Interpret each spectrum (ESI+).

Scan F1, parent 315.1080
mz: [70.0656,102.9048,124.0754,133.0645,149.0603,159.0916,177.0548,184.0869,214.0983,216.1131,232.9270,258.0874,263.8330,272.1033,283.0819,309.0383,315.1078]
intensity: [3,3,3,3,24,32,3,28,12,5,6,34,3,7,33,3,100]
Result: Likely formula C15H14N4O4 ([M+H]+, ion C15H15N4O4+). Confidence 0.94. RT 3.1 min.
Peak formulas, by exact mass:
315.1078 = precursor
283.0819 = C14H11N4O3+
272.1033 = C14H14N3O3+
258.0874 = C13H12N3O3+
216.1131 = C12H14N3O+
214.0983 = C12H12N3O+
184.0869 = C11H10N3+
177.0548 = C10H9O3+
159.0916 = C10H11N2+
149.0603 = C9H9O2+
133.0645 = C9H9O+
124.0754 = C7H10NO+
70.0656 = C4H8N+

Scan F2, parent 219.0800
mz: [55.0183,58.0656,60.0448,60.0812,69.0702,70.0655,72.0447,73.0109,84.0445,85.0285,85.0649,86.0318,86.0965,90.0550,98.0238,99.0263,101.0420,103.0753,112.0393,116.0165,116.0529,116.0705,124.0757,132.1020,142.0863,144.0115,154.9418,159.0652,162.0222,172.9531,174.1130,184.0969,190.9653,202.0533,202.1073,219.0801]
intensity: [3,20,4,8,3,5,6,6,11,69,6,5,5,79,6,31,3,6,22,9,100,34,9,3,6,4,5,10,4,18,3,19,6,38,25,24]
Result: Likely formula C8H14N2O3S ([M+H]+, ion C8H15N2O3S+). Confidence 0.91. RT 0.5 min.
Peak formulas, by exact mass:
219.0801 = precursor
202.0533 = C8H12NO3S+
142.0863 = C7H12NO2+
124.0757 = C7H10NO+
116.0705 = C5H10NO2+
116.0529 = C5H10NS+
116.0165 = C4H6NOS+
112.0393 = C5H6NO2+
103.0753 = C5H11O2+
99.0263 = C5H7S+
98.0238 = C4H4NO2+
90.0550 = C3H8NO2+
86.0965 = C5H12N+
85.0649 = C5H9O+
85.0285 = C4H5O2+
84.0445 = C4H6NO+
73.0109 = C3H5S+
72.0447 = C3H6NO+
70.0655 = C4H8N+
60.0812 = C3H10N+
58.0656 = C3H8N+
Chance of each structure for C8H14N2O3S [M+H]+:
C=CCSCC(N)C(=O)NCC(=O)O (in silico) (0.08)
CC1(C)NC(C(=O)NCC(=O)O)CS1 (in silico) (0.04)
other (0.88)

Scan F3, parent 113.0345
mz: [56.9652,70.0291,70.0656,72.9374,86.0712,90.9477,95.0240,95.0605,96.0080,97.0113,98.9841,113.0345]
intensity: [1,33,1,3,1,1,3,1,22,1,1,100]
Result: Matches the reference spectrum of Uracil. Formula C4H4N2O2, ion [M+H]+, structure O=c1cc[nH]c(=O)[nH]1. RT 0.3 min.
Peak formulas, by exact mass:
113.0345 = precursor
96.0080 = C4H2NO2+
95.0240 = C4H3N2O+
70.0291 = C3H4NO+

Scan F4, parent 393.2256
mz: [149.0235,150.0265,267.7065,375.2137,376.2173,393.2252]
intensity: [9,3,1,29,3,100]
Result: Likely formula C20H34O6 ([M+Na]+, ion C20H34NaO6+). Confidence 0.91. RT 3.8 min.
Peak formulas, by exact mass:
393.2252 = precursor
375.2137 = C20H32NaO5+
149.0235 = C8H5O3+
Chance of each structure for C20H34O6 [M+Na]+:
6-keto-PGF1a, CCCCCC(O)C=CC1C(O)CC(O)C1CC(=O)CCCCC(=O)O (0.13)
19R-Hydroxy-PGE1, CC(O)CCCC(O)C=CC1C(O)CC(=O)C1CCCCCCC(=O)O (0.06)
O=C(O)CCCCCCC1OC1CCC1OC1CCCCCCC(=O)O (0.05)
19-hydroxyprostaglandin H1, CC(O)CCCC(O)C=CC1C2CC(OO2)C1CCCCCCC(=O)O (0.04)
other (0.72)

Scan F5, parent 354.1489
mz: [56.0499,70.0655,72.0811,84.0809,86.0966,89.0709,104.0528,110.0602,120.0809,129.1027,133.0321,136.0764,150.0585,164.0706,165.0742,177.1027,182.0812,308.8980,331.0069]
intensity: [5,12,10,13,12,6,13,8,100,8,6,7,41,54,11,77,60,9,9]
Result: Likely formula C16H23N3O4S ([M+H]+, ion C16H24N3O4S+). Class: Carboxylic acids and derivatives. Confidence 0.96. RT 2.6 min.
Peak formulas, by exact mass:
182.0812 = C9H12NO3+
177.1027 = C10H13N2O+
164.0706 = C9H10NO2+
150.0585 = C5H12NO2S+
136.0764 = C8H10NO+
133.0321 = C5H9O2S+
129.1027 = C6H13N2O+
120.0809 = C8H10N+
110.0602 = C6H8NO+
104.0528 = C4H10NS+
89.0709 = C3H9N2O+
86.0966 = C5H12N+
84.0809 = C5H10N+
72.0811 = C4H10N+
70.0655 = C4H8N+
56.0499 = C3H6N+
Chance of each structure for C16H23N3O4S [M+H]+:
Gly-Phe-Met, CSCCC(NC(=O)C(Cc1ccccc1)NC(=O)CN)C(=O)O (0.30)
Phe-Gly-Met, CSCCC(NC(=O)CNC(=O)C(N)Cc1ccccc1)C(=O)O (0.07)
other (0.63)

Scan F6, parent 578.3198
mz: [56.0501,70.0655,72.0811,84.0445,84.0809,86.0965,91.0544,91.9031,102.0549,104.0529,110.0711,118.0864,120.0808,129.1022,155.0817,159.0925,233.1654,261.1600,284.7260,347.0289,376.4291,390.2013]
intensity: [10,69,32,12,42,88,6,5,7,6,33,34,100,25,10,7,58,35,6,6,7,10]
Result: Likely formula C28H43N5O8 ([M+H]+, ion C28H44N5O8+). Class: Carboxylic acids and derivatives. Confidence 0.94. RT 3.0 min.
Peak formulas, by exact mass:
390.2013 = C20H28N3O5+
261.1600 = C15H21N2O2+
233.1654 = C14H21N2O+
159.0925 = C10H11N2+
155.0817 = C7H11N2O2+
129.1022 = C6H13N2O+
120.0808 = C8H10N+
118.0864 = C5H12NO2+
110.0711 = C5H8N3+
102.0549 = C4H8NO2+
91.0544 = C7H7+
86.0965 = C5H12N+
84.0809 = C5H10N+
84.0445 = C4H6NO+
72.0811 = C4H10N+
70.0655 = C4H8N+
56.0501 = C3H6N+
Chance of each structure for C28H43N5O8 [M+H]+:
CC(C)CC(NC(=O)C(N)Cc1ccccc1)C(=O)NC(CCC(=O)O)C(=O)NC(C)C(=O)NC(C(=O)O)C(C)C (in silico) (0.16)
other (0.84)

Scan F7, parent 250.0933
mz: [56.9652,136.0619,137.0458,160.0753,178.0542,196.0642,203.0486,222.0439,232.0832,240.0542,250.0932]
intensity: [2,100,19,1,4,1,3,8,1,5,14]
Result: Ion formula C10H12N5O3+; adduct and structure open. Another ion of the same compound would help confirm this. Confidence 0.93. RT 0.5 min.
Peak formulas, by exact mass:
250.0932 = precursor
137.0458 = C5H5N4O+
136.0619 = C5H6N5+

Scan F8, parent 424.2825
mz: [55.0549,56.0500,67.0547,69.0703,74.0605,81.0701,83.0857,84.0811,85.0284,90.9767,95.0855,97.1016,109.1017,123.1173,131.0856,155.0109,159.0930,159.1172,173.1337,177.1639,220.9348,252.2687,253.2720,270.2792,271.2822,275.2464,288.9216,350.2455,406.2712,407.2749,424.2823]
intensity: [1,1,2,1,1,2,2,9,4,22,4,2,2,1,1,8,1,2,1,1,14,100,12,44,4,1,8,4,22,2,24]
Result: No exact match. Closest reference: LPE O-16:1 ([M+H]+ 438.2979), shifted by -14.0157 (-CH2). That gives C20H42NO6P ([M+H]+). The formula is firmer than the structure. RT 6.1 min.
Peak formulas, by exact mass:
424.2823 = precursor
406.2712 = C20H41NO5P+
350.2455 = C17H37NO4P+
270.2792 = C17H36NO+
252.2687 = C17H34N+
155.0109 = C3H8O5P+
97.1016 = C7H13+
95.0855 = C7H11+
84.0811 = C5H10N+
83.0857 = C6H11+
81.0701 = C6H9+
69.0703 = C5H9+
67.0547 = C5H7+

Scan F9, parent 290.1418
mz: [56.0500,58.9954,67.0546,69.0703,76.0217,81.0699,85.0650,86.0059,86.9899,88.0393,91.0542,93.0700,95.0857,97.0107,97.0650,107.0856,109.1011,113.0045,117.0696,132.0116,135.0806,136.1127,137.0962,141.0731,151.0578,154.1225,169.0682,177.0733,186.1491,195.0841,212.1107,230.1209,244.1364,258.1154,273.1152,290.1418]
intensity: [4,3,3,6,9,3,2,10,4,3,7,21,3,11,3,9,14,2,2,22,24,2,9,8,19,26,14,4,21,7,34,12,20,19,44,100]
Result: Likely formula C13H23NO4S ([M+H]+, ion C13H24NO4S+). Confidence 0.98. RT 3.4 min.
Peak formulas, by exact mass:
290.1418 = precursor
273.1152 = C13H21O4S+
258.1154 = C12H20NO3S+
244.1364 = C12H22NO2S+
230.1209 = C11H20NO2S+
212.1107 = C11H18NOS+
195.0841 = C11H15OS+
186.1491 = C10H20NO2+
177.0733 = C11H13S+
169.0682 = C9H13OS+
154.1225 = C9H16NO+
151.0578 = C9H11S+
141.0731 = C8H13S+
137.0962 = C9H13O+
136.1127 = C9H14N+
135.0806 = C9H11O+
132.0116 = C4H6NO2S+
117.0696 = C9H9+
109.1011 = C8H13+
107.0856 = C8H11+
97.0650 = C6H9O+
97.0107 = C5H5S+
95.0857 = C7H11+
93.0700 = C7H9+
91.0542 = C7H7+
88.0393 = C3H6NO2+
86.9899 = C3H3OS+
86.0059 = C3H4NS+
85.0650 = C5H9O+
81.0699 = C6H9+
76.0217 = C2H6NS+
69.0703 = C5H9+
67.0546 = C5H7+
58.9954 = C2H3S+
56.0500 = C3H6N+
Chance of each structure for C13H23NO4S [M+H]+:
COC(=O)CCCCCCCC1NC(C(=O)O)CS1 (in silico) (0.19)
other (0.81)

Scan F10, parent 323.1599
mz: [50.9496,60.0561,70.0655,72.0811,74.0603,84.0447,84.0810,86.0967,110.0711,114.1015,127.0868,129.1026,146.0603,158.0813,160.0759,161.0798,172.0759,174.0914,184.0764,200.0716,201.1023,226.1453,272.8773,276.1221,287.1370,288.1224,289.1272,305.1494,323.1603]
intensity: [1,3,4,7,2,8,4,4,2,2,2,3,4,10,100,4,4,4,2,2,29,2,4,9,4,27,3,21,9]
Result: Likely formula C16H22N2O5 ([M+H]+, ion C16H23N2O5+). Confidence 0.97. RT 0.6 min.
Peak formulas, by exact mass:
323.1603 = precursor
305.1494 = C16H21N2O4+
288.1224 = C16H18NO4+
201.1023 = C12H13N2O+
160.0759 = C10H10NO+
158.0813 = C7H12NO3+
146.0603 = C9H8NO+
84.0447 = C4H6NO+
72.0811 = C4H10N+
70.0655 = C4H8N+
Chance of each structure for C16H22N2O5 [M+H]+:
CC1OC(NCCc2c[nH]c3ccc(O)cc23)C(O)C(O)C1O (in silico) (0.07)
CC1OC(O)C(NCCc2c[nH]c3ccc(O)cc23)C(O)C1O (in silico) (0.05)
other (0.88)

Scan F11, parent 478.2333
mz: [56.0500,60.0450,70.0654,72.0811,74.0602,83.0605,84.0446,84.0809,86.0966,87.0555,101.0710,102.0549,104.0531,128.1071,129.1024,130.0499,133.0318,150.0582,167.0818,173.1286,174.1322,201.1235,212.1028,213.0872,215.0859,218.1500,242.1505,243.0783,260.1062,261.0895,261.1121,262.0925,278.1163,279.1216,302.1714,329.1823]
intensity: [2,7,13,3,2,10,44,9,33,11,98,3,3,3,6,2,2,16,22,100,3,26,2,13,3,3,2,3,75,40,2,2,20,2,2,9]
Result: Likely formula C19H35N5O7S ([M+H]+, ion C19H36N5O7S+). Confidence 0.99. RT 2.4 min.
Peak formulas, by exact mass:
329.1823 = C14H25N4O5+
278.1163 = C10H20N3O4S+
260.1062 = C10H18N3O3S+
213.0872 = C9H13N2O4+
201.1235 = C9H17N2O3+
173.1286 = C8H17N2O2+
167.0818 = C8H11N2O2+
150.0582 = C5H12NO2S+
129.1024 = C6H13N2O+
101.0710 = C4H9N2O+
87.0555 = C3H7N2O+
86.0966 = C5H12N+
84.0809 = C5H10N+
84.0446 = C4H6NO+
83.0605 = C4H7N2+
70.0654 = C4H8N+
60.0450 = C2H6NO+
Chance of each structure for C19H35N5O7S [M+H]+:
CSCCC(NC(=O)C(CCC(N)=O)NC(=O)C(CC(C)C)NC(=O)C(N)CO)C(=O)O (in silico) (0.08)
CCC(C)C(NC(=O)C(N)CO)C(=O)NC(CCC(N)=O)C(=O)NC(CCSC)C(=O)O (in silico) (0.06)
other (0.86)

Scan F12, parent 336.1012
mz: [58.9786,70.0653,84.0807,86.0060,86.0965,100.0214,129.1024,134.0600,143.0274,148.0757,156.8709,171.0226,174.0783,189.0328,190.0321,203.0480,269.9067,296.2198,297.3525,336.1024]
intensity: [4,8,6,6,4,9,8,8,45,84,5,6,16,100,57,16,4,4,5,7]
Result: Likely formula C15H17N3O4S ([M+H]+, ion C15H18N3O4S+). Class: Carboxylic acids and derivatives. Confidence 0.94. RT 1.7 min.
Peak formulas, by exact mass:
336.1024 = precursor
190.0321 = C10H8NOS+
174.0783 = C10H10N2O+•
148.0757 = C9H10NO+
143.0274 = C5H7N2OS+
134.0600 = C8H8NO+
129.1024 = C6H13N2O+
100.0214 = C4H6NS+
86.0060 = C3H4NS+
84.0807 = C5H10N+
70.0653 = C4H8N+
Chance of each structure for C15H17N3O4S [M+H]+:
O=C(O)CNC(=O)C1CSC(Cc2c[nH]c3ccc(O)cc23)N1 (in silico) (0.23)
other (0.77)

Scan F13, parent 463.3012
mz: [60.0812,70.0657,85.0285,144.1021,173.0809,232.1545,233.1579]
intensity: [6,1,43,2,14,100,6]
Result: Ion formula C22H43N2O8+; adduct and structure open. Confidence 0.97. RT 0.6 min.
Peak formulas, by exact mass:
232.1545 = C11H22NO4+
173.0809 = C8H13O4+
85.0285 = C4H5O2+
60.0812 = C3H10N+

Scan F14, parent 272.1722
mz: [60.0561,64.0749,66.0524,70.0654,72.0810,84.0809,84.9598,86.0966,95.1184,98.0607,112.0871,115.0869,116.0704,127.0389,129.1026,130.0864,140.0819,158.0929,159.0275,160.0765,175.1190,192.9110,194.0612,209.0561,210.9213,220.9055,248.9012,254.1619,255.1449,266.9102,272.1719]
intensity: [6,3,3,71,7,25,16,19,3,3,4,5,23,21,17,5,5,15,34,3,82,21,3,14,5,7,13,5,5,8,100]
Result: Likely formula C11H21N5O3 ([M+H]+, ion C11H22N5O3+). Confidence 0.98. RT 0.6 min.
Peak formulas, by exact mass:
272.1719 = precursor
255.1449 = C11H19N4O3+
254.1619 = C11H20N5O2+
175.1190 = C6H15N4O2+
158.0929 = C6H12N3O2+
140.0819 = C6H10N3O+
130.0864 = C6H12NO2+
129.1026 = C6H13N2O+
127.0389 = C6H7O3+
116.0704 = C5H10NO2+
115.0869 = C5H11N2O+
112.0871 = C5H10N3+
86.0966 = C5H12N+
84.0809 = C5H10N+
72.0810 = C4H10N+
70.0654 = C4H8N+

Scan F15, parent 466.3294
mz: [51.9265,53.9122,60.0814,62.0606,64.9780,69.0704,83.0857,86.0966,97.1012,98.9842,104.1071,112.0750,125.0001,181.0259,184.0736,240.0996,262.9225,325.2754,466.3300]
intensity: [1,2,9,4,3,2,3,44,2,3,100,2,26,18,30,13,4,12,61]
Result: Lipid LPC O-15:1 (C23H48NO6P, [M+H]+); chains and positions are not fixed. Confidence 0.97. RT 6.1 min.
Peak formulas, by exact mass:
466.3300 = precursor
240.0996 = C8H19NO5P+
184.0736 = C5H15NO4P+
181.0259 = C5H10O5P+
125.0001 = C2H6O4P+
104.1071 = C5H14NO+
86.0966 = C5H12N+
62.0606 = C2H8NO+
60.0814 = C3H10N+
